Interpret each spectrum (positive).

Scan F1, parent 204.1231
#1 [84.0813,1.000] [C5H10N+]
#2 [204.1221,0.776] [C9H18NO4+ (precursor)]
#3 [70.0658,0.578] [C4H8N+]
#4 [195.0363,0.576]
#5 [123.0792,0.507]
#6 [130.0864,0.490] [C6H12NO2+ (C3H6O2 lost)]
#7 [100.0761,0.427] [C5H10NO+]
#8 [116.0708,0.392] [C5H10NO2+ (C4H8O2 lost)]
#9 [186.1121,0.285] [C9H16NO3+ (H2O lost)]
#10 [126.0550,0.231] [C6H8NO2+ (C3H10O2 lost)]
#11 [158.0809,0.228] [C7H12NO3+ (C2H6O lost)]
#12 [72.0814,0.224] [C4H10N+]
#13 [193.9874,0.200]
#14 [138.0550,0.197] [C7H8NO2+ (C2H10O2 lost)]
#15 [129.1023,0.193]
#16 [84.0450,0.185] [C4H6NO+]
#17 [186.0754,0.168]
#18 [126.0914,0.165] [C7H12NO+ (C2H6O3 lost)]
#19 [144.0656,0.162] [C6H10NO3+ (C3H8O lost)]
#20 [133.0346,0.160]
#21 [112.0760,0.158] [C6H10NO+ (C3H8O3 lost)]
#22 [88.0874,0.150]
#23 [140.0699,0.149] [C7H10NO2+ (C2H8O2 lost)]
#24 [144.1019,0.145] [C7H14NO2+ (C2H4O2 lost)]
#25 [140.1069,0.136] [C8H14NO+ (CH2O2 + H2O lost)]
#26 [158.1284,0.122]
#27 [98.0604,0.109] [C5H8NO+]
#28 [87.0445,0.109] [C4H7O2+]
Assignment: Composition C9H18NO4+; not identified further. Retention time: 17 s.

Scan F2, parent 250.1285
#1 [232.1181,1.000] [C10H18NO5+ (H2O lost)]
#2 [250.1294,0.331] [C10H20NO6+ (precursor)]
#3 [84.0813,0.279] [C5H10N+]
#4 [196.0966,0.250] [C10H14NO3+ (3 H2O lost)]
#5 [214.1073,0.246] [C10H16NO4+ (2 H2O lost)]
#6 [101.0601,0.194] [C5H9O2+]
#7 [100.0761,0.161] [C5H10NO+]
#8 [130.0863,0.125] [C6H12NO2+]
#9 [70.0658,0.110] [C4H8N+]
#10 [134.0328,0.091]
#11 [112.0759,0.085] [C6H10NO+]
#12 [122.0714,0.074]
#13 [178.0862,0.068] [C10H12NO2+ (H8O4 lost)]
#14 [118.0866,0.061] [C5H12NO2+]
#15 [150.0912,0.061] [C9H12NO+]
#16 [72.0814,0.061] [C4H10N+]
#17 [97.0287,0.060] [C5H5O2+]
#18 [142.0864,0.057] [C7H12NO2+]
#19 [136.0756,0.057] [C8H10NO+]
#20 [233.1208,0.052]
#21 [132.0658,0.048] [C5H10NO3+]
#22 [186.1125,0.048] [C9H16NO3+ (CH2O2 + H2O lost)]
#23 [55.0549,0.046] [C4H7+]
#24 [147.0139,0.045]
#25 [114.0551,0.044] [C5H8NO2+]
Assignment: Ion C10H20NO6+, likely [M+H]+ of C10H19NO6; structure open. Retention time: 19 s.
Structure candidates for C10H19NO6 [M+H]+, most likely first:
CC(C)C(NCC1(O)OCC(O)C1O)C(=O)O (in silico), p=12%
CC(C)C(NCC(=O)C(O)C(O)CO)C(=O)O, p=8%
other, p=80%

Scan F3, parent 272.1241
#1 [272.1241,1.000] [C11H18N3O5+ (precursor)]
#2 [122.0714,0.827] [C6H8N3+]
#3 [84.0813,0.605] [C5H10N+]
#4 [130.0864,0.334] [C6H12NO2+]
#5 [254.1136,0.318] [C11H16N3O4+ (H2O lost)]
#6 [212.1032,0.271] [C9H14N3O3+ (C2H4O2 lost)]
#7 [242.1134,0.224] [C10H16N3O4+ (CH2O lost)]
#8 [81.0453,0.193] [C4H5N2+]
#9 [70.0658,0.163] [C4H8N+]
#10 [236.1034,0.162] [C11H14N3O3+ (2 H2O lost)]
#11 [226.1193,0.114] [C10H16N3O3+ (CH2O2 lost)]
#12 [123.0738,0.088]
#13 [128.0708,0.083] [C6H10NO2+]
#14 [116.0708,0.082] [C5H10NO2+]
#15 [194.0925,0.081] [C9H12N3O2+ (C2H6O3 lost)]
#16 [224.1035,0.080] [C10H14N3O3+ (CH4O2 lost)]
#17 [178.0975,0.055] [C9H12N3O+ (C2H6O4 lost)]
#18 [203.0399,0.055]
#19 [89.0424,0.053]
#20 [171.0765,0.052] [C7H11N2O3+]
#21 [110.0717,0.051] [C5H8N3+]
#22 [86.0605,0.050] [C4H8NO+]
#23 [164.0820,0.049] [C8H10N3O+]
#24 [208.1094,0.046]
#25 [56.0503,0.044] [C3H6N+]
#26 [124.0871,0.043] [C6H10N3+]
#27 [210.1123,0.041]
#28 [87.0445,0.040] [C4H7O2+]
Assignment: Composition C11H18N3O5+; not identified further. Retention time: 22 s.

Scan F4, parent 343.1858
#1 [343.1868,1.000] [C16H27N2O6+ (precursor)]
#2 [84.0813,0.124] [C5H10N+]
#3 [243.1339,0.059] [C11H19N2O4+]
#4 [165.1023,0.055] [C9H13N2O+]
#5 [101.0602,0.052] [C5H9O2+]
#6 [70.0658,0.041] [C4H8N+]
#7 [55.0550,0.037] [C4H7+]
#8 [130.0864,0.029] [C6H12NO2+]
#9 [207.1130,0.025] [C11H15N2O2+]
#10 [279.1337,0.024] [C14H19N2O4+ (C2H8O2 lost)]
#11 [116.0710,0.023] [C5H10NO2+]
#12 [253.1535,0.021]
#13 [265.1181,0.020] [C13H17N2O4+ (C3H10O2 lost)]
#14 [252.1465,0.018] [C13H20N2O3+•]
#15 [83.0498,0.016] [C5H7O+]
#16 [219.1119,0.015]
#17 [72.0815,0.014] [C4H10N+]
#18 [151.0865,0.013] [C8H11N2O+]
#19 [225.1238,0.013] [C11H17N2O3+]
#20 [152.0948,0.012]
#21 [86.0970,0.011] [C5H12N+]
#22 [307.1290,0.010]
#23 [129.1024,0.010] [C6H13N2O+]
#24 [325.1415,0.009]
#25 [110.0717,0.009]
#26 [152.0704,0.009] [C8H10NO2+]
#27 [100.0761,0.009] [C5H10NO+]
#28 [153.1019,0.009] [C8H13N2O+]
Assignment: Best ion formula, uncertain: C16H27N2O6+. This ion alone may not settle the call. Retention time: 24 s.

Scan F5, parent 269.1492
#1 [269.1496,1.000] [C13H21N2O4+ (precursor)]
#2 [84.0813,0.506] [C5H10N+]
#3 [211.1076,0.387] [C10H15N2O3+ (C3H6O lost)]
#4 [101.0601,0.256] [C5H9O2+]
#5 [110.0715,0.222]
#6 [152.0704,0.217] [C8H10NO2+]
#7 [169.0971,0.193] [C8H13N2O2+]
#8 [70.0658,0.183] [C4H8N+]
#9 [252.1220,0.147]
#10 [55.0550,0.141] [C4H7+]
#11 [151.0864,0.107] [C8H11N2O+]
#12 [56.0502,0.099] [C3H6N+]
#13 [122.0713,0.093]
#14 [130.0865,0.091] [C6H12NO2+]
#15 [156.0768,0.086]
#16 [190.0859,0.082] [C11H12NO2+ (C2H9NO2 lost)]
#17 [83.0497,0.081] [C5H7O+]
#18 [251.1369,0.081]
#19 [139.0861,0.079] [C7H11N2O+]
#20 [116.0709,0.076] [C5H10NO2+]
#21 [69.0454,0.076] [C3H5N2+]
#22 [170.0813,0.071] [C8H12NO3+ (C5H9NO lost)]
#23 [82.0655,0.070] [C5H8N+]
#24 [192.1010,0.068]
#25 [197.0555,0.067] [C8H9N2O4+ (C5H12 lost)]
#26 [210.1122,0.066] [C11H16NO3+ (C2H5NO lost)]
#27 [134.0603,0.063] [C8H8NO+]
#28 [136.0756,0.062] [C8H10NO+]
Assignment: Best ion formula, uncertain: C13H21N2O4+. Retention time: 26 s.

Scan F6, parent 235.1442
#1 [235.1440,1.000] [C13H19N2O2+ (precursor)]
#2 [135.0917,0.423] [C8H11N2+]
#3 [98.0605,0.360] [C5H8NO+]
#4 [84.0813,0.300] [C5H10N+]
#5 [101.0601,0.298] [C5H9O2+]
#6 [55.0550,0.160] [C4H7+]
#7 [176.0706,0.128] [C10H10NO2+ (C3H9N lost)]
#8 [70.0658,0.101] [C4H8N+]
#9 [136.0754,0.097] [C8H10NO+ (C5H9NO lost)]
#10 [83.0497,0.085] [C5H7O+]
#11 [190.0861,0.067] [C11H12NO2+ (C2H7N lost)]
#12 [218.0825,0.057]
#13 [130.0863,0.057] [C6H12NO2+]
#14 [138.0910,0.048] [C8H12NO+ (C5H7NO lost)]
#15 [72.0814,0.045] [C4H10N+]
#16 [110.0716,0.039]
#17 [148.0755,0.038] [C9H10NO+ (C4H9NO lost)]
#18 [56.0503,0.036] [C3H6N+]
#19 [200.0709,0.034]
#20 [116.0708,0.034] [C5H10NO2+]
#21 [86.0971,0.033] [C5H12N+]
#22 [138.0548,0.028] [C7H8NO2+ (C6H11N lost)]
#23 [217.0971,0.027]
#24 [82.0656,0.024] [C5H8N+]
#25 [198.1127,0.024]
#26 [59.0498,0.024] [C3H7O+]
#27 [120.0806,0.023] [C8H10N+]
#28 [217.1324,0.023]
Assignment: Best ion formula, uncertain: C13H19N2O2+. This ion alone may not settle the call. Retention time: 28 s.

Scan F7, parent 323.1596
#1 [323.1599,1.000] [C16H23N2O5+ (precursor)]
#2 [84.0813,0.353] [C5H10N+]
#3 [70.0658,0.197] [C4H8N+]
#4 [116.0709,0.112] [C5H10NO2+]
#5 [223.1077,0.084] [C11H15N2O3+]
#6 [130.0864,0.080] [C6H12NO2+]
#7 [101.0601,0.076] [C5H9O2+]
#8 [205.0968,0.069] [C11H13N2O2+]
#9 [110.0718,0.062]
#10 [72.0814,0.056] [C4H10N+]
#11 [196.1081,0.052]
#12 [122.0715,0.051]
#13 [81.0340,0.049] [C5H5O+]
#14 [86.0967,0.048] [C5H12N+]
#15 [55.0550,0.042] [C4H7+]
#16 [100.0760,0.040] [C5H10NO+]
#17 [128.0707,0.039] [C6H10NO2+]
#18 [102.0917,0.037] [C5H12NO+]
#19 [84.0448,0.035] [C4H6NO+]
#20 [60.0562,0.035]
#21 [195.1127,0.034] [C10H15N2O2+]
#22 [277.1555,0.033] [C15H21N2O3+ (CH2O2 lost)]
#23 [83.0497,0.031] [C5H7O+]
#24 [82.0657,0.029] [C5H8N+]
#25 [305.1140,0.029]
#26 [305.1468,0.029]
#27 [156.0769,0.026]
#28 [136.0753,0.025] [C8H10NO+]
Assignment: Best ion formula, uncertain: C16H23N2O5+. This ion alone may not settle the call. Retention time: 29 s.

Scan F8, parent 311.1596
#1 [311.1602,1.000] [C15H23N2O5+ (precursor)]
#2 [70.0658,0.492] [C4H8N+]
#3 [84.0813,0.484] [C5H10N+]
#4 [116.0708,0.270] [C5H10NO2+]
#5 [213.1233,0.204] [C10H17N2O3+ (C5H6O2 lost)]
#6 [136.0756,0.179] [C8H10NO+]
#7 [144.1018,0.176] [C7H14NO2+]
#8 [122.0714,0.170]
#9 [293.1501,0.158] [C15H21N2O4+ (H2O lost)]
#10 [166.0608,0.133]
#11 [101.0601,0.129] [C5H9O2+]
#12 [165.0548,0.125] [C9H9O3+]
#13 [130.0861,0.120] [C6H12NO2+]
#14 [182.0814,0.095] [C9H12NO3+]
#15 [195.1134,0.093] [C10H15N2O2+]
#16 [86.0971,0.079] [C5H12N+]
#17 [84.0451,0.073] [C4H6NO+]
#18 [55.0550,0.064] [C4H7+]
#19 [151.0866,0.063] [C8H11N2O+]
#20 [196.0716,0.060]
#21 [211.1073,0.057] [C10H15N2O3+]
#22 [83.0498,0.057] [C5H7O+]
#23 [72.0815,0.056] [C4H10N+]
#24 [126.0549,0.053] [C6H8NO2+]
#25 [165.1024,0.049] [C9H13N2O+]
#26 [128.0707,0.049] [C6H10NO2+]
#27 [126.0913,0.047] [C7H12NO+]
#28 [294.1361,0.046]
Assignment: Ion C15H23N2O5+, likely [M+H]+ of C15H22N2O5; structure open. Retention time: 30 s.
Structure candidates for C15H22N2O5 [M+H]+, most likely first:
NCCCCC(NC(Cc1ccc(O)cc1)C(=O)O)C(=O)O, p=11%
other, p=89%

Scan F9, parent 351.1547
#1 [351.1543,1.000] [C17H23N2O6+ (precursor)]
#2 [84.0814,0.743] [C5H10N+]
#3 [70.0658,0.290] [C4H8N+]
#4 [130.0863,0.206] [C6H12NO2+]
#5 [122.0273,0.171]
#6 [86.0969,0.145] [C5H12N+]
#7 [333.1451,0.137] [C17H21N2O5+ (H2O lost)]
#8 [101.0602,0.129] [C5H9O2+]
#9 [84.0449,0.124] [C4H6NO+]
#10 [110.0716,0.123]
#11 [195.0258,0.100]
#12 [72.0815,0.099] [C4H10N+]
#13 [116.0710,0.096] [C5H10NO2+]
#14 [231.0437,0.094]
#15 [261.1231,0.092] [C14H17N2O3+ (C3H6O3 lost)]
#16 [251.1025,0.085] [C12H15N2O4+]
#17 [55.0550,0.083] [C4H7+]
#18 [223.0202,0.078]
#19 [128.0708,0.073] [C6H10NO2+]
#20 [82.0658,0.068] [C5H8N+]
#21 [129.1027,0.067] [C6H13N2O+]
#22 [83.0499,0.066] [C5H7O+]
#23 [127.0388,0.061] [C6H7O3+]
#24 [161.0710,0.059] [C9H9N2O+]
#25 [156.0771,0.058]
#26 [120.0810,0.057] [C8H10N+]
#27 [110.0601,0.050] [C6H8NO+]
#28 [112.0763,0.048] [C6H10NO+]
Assignment: Best ion formula, uncertain: C17H23N2O6+. Retention time: 32 s.

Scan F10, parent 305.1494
#1 [305.1485,1.000] [C16H21N2O4+ (precursor)]
#2 [84.0813,0.684] [C5H10N+]
#3 [187.0866,0.474] [C11H11N2O+]
#4 [101.0601,0.432] [C5H9O2+]
#5 [70.0658,0.288] [C4H8N+]
#6 [55.0550,0.261] [C4H7+]
#7 [86.0972,0.245] [C5H12N+]
#8 [130.0863,0.239] [C6H12NO2+]
#9 [205.0968,0.159] [C11H13N2O2+]
#10 [83.0495,0.157] [C5H7O+]
#11 [288.0989,0.115]
#12 [116.0705,0.107] [C5H10NO2+]
#13 [209.1278,0.099] [C11H17N2O2+ (C5H4O2 lost)]
#14 [72.0813,0.091] [C4H10N+]
#15 [110.0711,0.091]
#16 [129.1021,0.085] [C6H13N2O+]
#17 [270.0886,0.082]
#18 [89.0422,0.075]
#19 [206.0803,0.068]
#20 [147.1122,0.066] [C6H15N2O2+]
#21 [157.1334,0.065] [C8H17N2O+]
#22 [84.0448,0.053] [C4H6NO+]
#23 [210.1315,0.051]
#24 [242.0946,0.050]
#25 [156.0766,0.046]
#26 [148.0756,0.046] [C9H10NO+]
#27 [187.1438,0.046]
#28 [88.0396,0.045] [C3H6NO2+]
Assignment: Ion C16H21N2O4+; neutral C16H20N2O4, RDBE 8; structure open. Retention time: 33 s.

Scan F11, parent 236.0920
#1 [236.0914,1.000] [C12H14NO4+ (precursor)]
#2 [84.0813,0.920] [C5H10N+]
#3 [101.0600,0.765] [C5H9O2+]
#4 [208.0967,0.725] [C11H14NO3+ (CO lost)]
#5 [190.0863,0.482] [C11H12NO2+ (CH2O2 lost)]
#6 [135.0914,0.440]
#7 [119.0529,0.399]
#8 [55.0550,0.373] [C4H7+]
#9 [120.0810,0.340] [C8H10N+]
#10 [136.0756,0.309] [C8H10NO+]
#11 [108.0447,0.225] [C6H6NO+]
#12 [218.0810,0.217] [C12H12NO3+ (H2O lost)]
#13 [146.0966,0.213] [C10H12N+ (C2H2O4 lost)]
#14 [70.0658,0.207] [C4H8N+]
#15 [83.0497,0.179] [C5H7O+]
#16 [86.0970,0.165]
#17 [174.0909,0.162] [C11H12NO+ (CH2O3 lost)]
#18 [176.0722,0.158]
#19 [72.0815,0.151] [C4H10N+]
#20 [142.0862,0.126]
#21 [137.1073,0.121]
#22 [130.0863,0.118]
#23 [148.1117,0.113] [C10H14N+ (C2O4 lost)]
#24 [217.0973,0.105]
#25 [172.0761,0.105] [C11H10NO+ (CH2O2 + H2O lost)]
#26 [98.0604,0.103] [C5H8NO+]
#27 [136.0395,0.098] [C7H6NO2+]
#28 [219.1134,0.097]
Assignment: Best ion formula, uncertain: C12H14NO4+. Retention time: 34 s.

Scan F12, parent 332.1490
#1 [332.1493,1.000] [C18H22NO5+ (precursor)]
#2 [84.0813,0.260] [C5H10N+]
#3 [232.0965,0.260] [C13H14NO3+]
#4 [301.1302,0.134] [C17H19NO4+•]
#5 [86.0970,0.114] [C5H12N+]
#6 [101.0599,0.108] [C5H9O2+]
#7 [70.0658,0.101] [C4H8N+]
#8 [55.0549,0.070] [C4H7+]
#9 [116.0708,0.061] [C5H10NO2+]
#10 [172.0970,0.060] [C8H14NO3+]
#11 [201.0782,0.059] [C12H11NO2+•]
#12 [130.0861,0.057] [C6H12NO2+]
#13 [83.0497,0.055] [C5H7O+]
#14 [315.1329,0.054]
#15 [89.0425,0.054]
#16 [72.0814,0.043] [C4H10N+]
#17 [84.0449,0.040] [C4H6NO+]
#18 [214.1078,0.039] [C10H16NO4+]
#19 [174.1122,0.035] [C8H16NO3+]
#20 [120.0812,0.033] [C8H10N+]
#21 [81.0340,0.030] [C5H5O+]
#22 [203.0818,0.029]
#23 [287.1729,0.029]
#24 [98.0969,0.028] [C6H12N+]
#25 [300.1227,0.027] [C17H18NO4+ (CH4O lost)]
#26 [90.0552,0.027] [C3H8NO2+]
#27 [197.1289,0.026]
#28 [136.0760,0.026] [C8H10NO+]
Assignment: Best ion formula, uncertain: C18H22NO5+. Retention time: 35 s.

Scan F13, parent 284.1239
#1 [84.0813,1.000] [C5H10N+]
#2 [249.0866,0.998] [C12H13N2O4+ (H2O + NH3 lost)]
#3 [221.0919,0.758] [C11H13N2O3+ (CH5NO2 lost)]
#4 [284.1252,0.590] [C12H18N3O5+ (precursor)]
#5 [203.0819,0.447] [C11H11N2O2+ (CH7NO3 lost)]
#6 [101.0602,0.436] [C5H9O2+]
#7 [130.0865,0.417] [C6H12NO2+]
#8 [166.0323,0.321]
#9 [55.0550,0.316] [C4H7+]
#10 [70.0658,0.311] [C4H8N+]
#11 [267.0969,0.294] [C12H15N2O5+ (NH3 lost)]
#12 [183.1124,0.289] [C9H15N2O2+]
#13 [154.0500,0.266] [C7H8NO3+]
#14 [140.0343,0.235] [C6H6NO3+]
#15 [83.0609,0.206] [C4H7N2+]
#16 [86.0968,0.178] [C5H12N+]
#17 [134.0964,0.148] [C9H12N+]
#18 [116.0714,0.143] [C5H10NO2+]
#19 [152.0704,0.136] [C8H10NO2+]
#20 [120.0808,0.134] [C8H10N+]
#21 [184.0429,0.133]
#22 [267.1689,0.131]
#23 [194.1169,0.129] [C11H16NO2+ (CH2N2O3 lost)]
#24 [110.0714,0.128] [C5H8N3+]
#25 [85.0654,0.127] [C5H9O+]
#26 [82.0657,0.124] [C5H8N+]
#27 [166.0864,0.120] [C9H12NO2+]
#28 [266.1386,0.116]
Assignment: Composition C12H18N3O5+; not identified further. Class: Carboxylic acids and derivatives. Retention time: 38 s.

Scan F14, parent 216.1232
#1 [121.0650,1.000] [C8H9O+ (C2H9NO3 lost)]
#2 [198.1125,0.355] [C10H16NO3+ (H2O lost)]
#3 [96.0448,0.236] [C5H6NO+]
#4 [138.0914,0.182] [C8H12NO+ (C2H6O3 lost)]
#5 [84.0814,0.089] [C5H10N+]
#6 [70.0659,0.072] [C4H8N+]
#7 [152.1069,0.061] [C9H14NO+ (CH2O2 + H2O lost)]
#8 [216.1227,0.061] [C10H18NO4+ (precursor)]
#9 [114.0374,0.058]
#10 [198.0759,0.047]
#11 [170.0812,0.041] [C8H12NO3+ (C2H6O lost)]
Assignment: Ion C10H18NO4+, likely [M+H]+ of C10H17NO4; structure open. Retention time: 40 s.

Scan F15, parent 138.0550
#1 [138.0549,1.000] [C7H8NO2+ (precursor)]
#2 [94.0655,0.233] [C6H8N+ (CO2 lost)]
#3 [95.0496,0.088] [C6H7O+ (HNCO lost)]
#4 [120.0446,0.077] [C7H6NO+ (H2O lost)]
#5 [108.0446,0.052] [C6H6NO+ (CH2O lost)]
#6 [114.9711,0.037]
#7 [128.9507,0.036]
#8 [55.9351,0.033]
#9 [113.9640,0.033]
#10 [96.0449,0.032] [C5H6NO+ (C2H2O lost)]
#11 [67.0549,0.030] [C5H7+ (C2HNO2 lost)]
#12 [93.0577,0.027] [C6H7N+•]
#13 [72.9377,0.021]
#14 [110.0606,0.020] [C6H8NO+ (CO lost)]
#15 [115.9702,0.020]
#16 [80.0499,0.020] [C5H6N+ (C2H2O2 lost)]
#17 [65.0393,0.017] [C5H5+ (C2H3NO2 lost)]
#18 [91.0547,0.016]
#19 [131.9745,0.015]
#20 [110.0971,0.013]
#21 [81.0704,0.013]
#22 [82.0656,0.013] [C5H8N+ (C2O2 lost)]
#23 [56.9655,0.012]
#24 [56.0500,0.012] [C3H6N+ (C4H2O2 lost)]
#25 [109.0648,0.011]
#26 [109.0762,0.010]
#27 [119.0494,0.010]
#28 [111.0442,0.010] [C6H7O2+ (HCN lost)]
Assignment: Composition C7H8NO2+; not identified further. Retention time: 43 s.

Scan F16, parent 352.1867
#1 [84.0813,1.000] [C5H10N+]
#2 [205.0970,0.564] [C11H13N2O2+]
#3 [288.1701,0.458] [C16H22N3O2+ (CH2O2 + H2O lost)]
#4 [352.1892,0.456] [C17H26N3O5+ (precursor)]
#5 [334.1772,0.305] [C17H24N3O4+ (H2O lost)]
#6 [306.1815,0.268] [C16H24N3O3+ (CH2O2 lost)]
#7 [70.0658,0.233] [C4H8N+]
#8 [128.0706,0.182] [C6H10NO2+]
#9 [130.0860,0.162] [C6H12NO2+]
#10 [260.1763,0.122] [C15H22N3O+ (C2H4O4 lost)]
#11 [72.0812,0.112] [C4H10N+]
#12 [86.0968,0.106] [C5H12N+]
#13 [166.0861,0.089] [C9H12NO2+]
#14 [110.0721,0.086] [C5H8N3+]
#15 [176.0730,0.085]
#16 [199.1302,0.084]
#17 [101.0601,0.081] [C5H9O2+]
#18 [248.0887,0.078]
#19 [116.0705,0.077] [C5H10NO2+]
#20 [141.8609,0.077]
#21 [261.2993,0.075]
#22 [223.1082,0.075] [C11H15N2O3+]
#23 [191.9312,0.075]
#24 [334.1421,0.074]
#25 [316.1383,0.074]
#26 [209.1279,0.063] [C11H17N2O2+]
Assignment: Composition C17H26N3O5+; not identified further. Class: Carboxylic acids and derivatives. Retention time: 44 s.

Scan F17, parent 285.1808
#1 [126.0914,1.000] [C7H12NO+]
#2 [285.1816,0.728] [C14H25N2O4+ (precursor)]
#3 [84.0812,0.540] [C5H10N+]
#4 [239.1758,0.363] [C13H23N2O2+ (CH2O2 lost)]
#5 [70.0658,0.217] [C4H8N+]
#6 [86.0970,0.197] [C5H12N+]
#7 [268.1170,0.172]
#8 [128.1073,0.140] [C7H14NO+]
#9 [98.0602,0.133] [C5H8NO+]
#10 [154.1229,0.098] [C9H16NO+]
#11 [236.0920,0.089]
#12 [72.0813,0.086] [C4H10N+]
#13 [133.0314,0.080]
#14 [138.0544,0.074] [C7H8NO2+]
#15 [110.0715,0.074]
#16 [110.0600,0.061] [C6H8NO+]
#17 [82.0657,0.060] [C5H8N+]
#18 [136.0764,0.054] [C8H10NO+]
#19 [267.1323,0.054]
#20 [127.0949,0.052]
#21 [249.0862,0.051]
#22 [154.0856,0.051] [C8H12NO2+]
#23 [104.0830,0.049]
#24 [86.0605,0.048] [C4H8NO+]
#25 [152.1070,0.046] [C9H14NO+]
Assignment: Ion C14H25N2O4+, likely [M+H]+ of C14H24N2O4; structure open. Class: Carboxylic acids and derivatives. Retention time: 45 s.

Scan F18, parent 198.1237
#1 [198.1243,1.000] [C9H16N3O2+ (precursor)]
#2 [180.1131,0.863] [C9H14N3O+ (H2O lost)]
#3 [134.0963,0.186]
#4 [84.0814,0.141] [C5H10N+]
#5 [89.0426,0.122]
#6 [112.0874,0.072] [C5H10N3+ (C4H6O2 lost)]
#7 [174.9857,0.069]
#8 [70.0660,0.047] [C4H8N+]
#9 [87.0447,0.038] [C4H7O2+]
#10 [181.1170,0.036]
Assignment: Ion C9H16N3O2+, likely [M+H]+ of C9H15N3O2; structure open. Retention time: 51 s.
Structure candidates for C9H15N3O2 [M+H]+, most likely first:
O=C(O)CCCNCCc1cnc[nH]1 (in silico), p=19%
other, p=81%

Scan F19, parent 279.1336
#1 [279.1344,1.000] [C14H19N2O4+ (precursor)]
#2 [84.0813,0.403] [C5H10N+]
#3 [179.0815,0.217] [C9H11N2O2+]
#4 [70.0658,0.202] [C4H8N+]
#5 [101.0602,0.148] [C5H9O2+]
#6 [179.1176,0.125] [C10H15N2O+]
#7 [81.0338,0.105] [C5H5O+]
#8 [263.1374,0.103]
#9 [188.0698,0.103]
#10 [120.0808,0.101] [C8H10N+]
#11 [162.0546,0.096] [C9H8NO2+]
#12 [261.1225,0.085]
#13 [166.9652,0.080]
#14 [86.0972,0.068] [C5H12N+]
#15 [55.0550,0.065] [C4H7+]
Assignment: Best ion formula, uncertain: C14H19N2O4+. Retention time: 53 s.

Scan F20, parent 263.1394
#1 [70.0658,1.000] [C4H8N+]
#2 [263.1393,0.444] [C14H19N2O3+ (precursor)]
#3 [86.0970,0.238] [C5H12N+]
#4 [84.0815,0.137] [C5H10N+]
#5 [136.0995,0.116] [C8H12N2+•]
#6 [137.1073,0.076] [C8H13N2+]
#7 [202.0865,0.056] [C12H12NO2+ (C2H7NO lost)]
#8 [163.0866,0.051] [C9H11N2O+]
Assignment: Ion C14H19N2O3+, likely [M+H]+ of C14H18N2O3; structure open. Retention time: 69 s.
Structure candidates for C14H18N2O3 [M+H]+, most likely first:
Prolylyphenylalanine, O=C(O)C(Cc1ccccc1)NC(=O)C1CCCN1, p=38%
other, p=62%

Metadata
Sample origin: Rattus norvegicus
Acquired on: Q Exactive
Strain: Sprague Dawley
Method: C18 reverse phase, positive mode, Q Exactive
Treatment: control diet
Latitude and longitude as deposited: 42.06 N, 87.67 W
Extract: methanol-water methanol-water (1:1)
Time: time point 1
Material: feces
Title: ONR Primary - Stool and Plasma
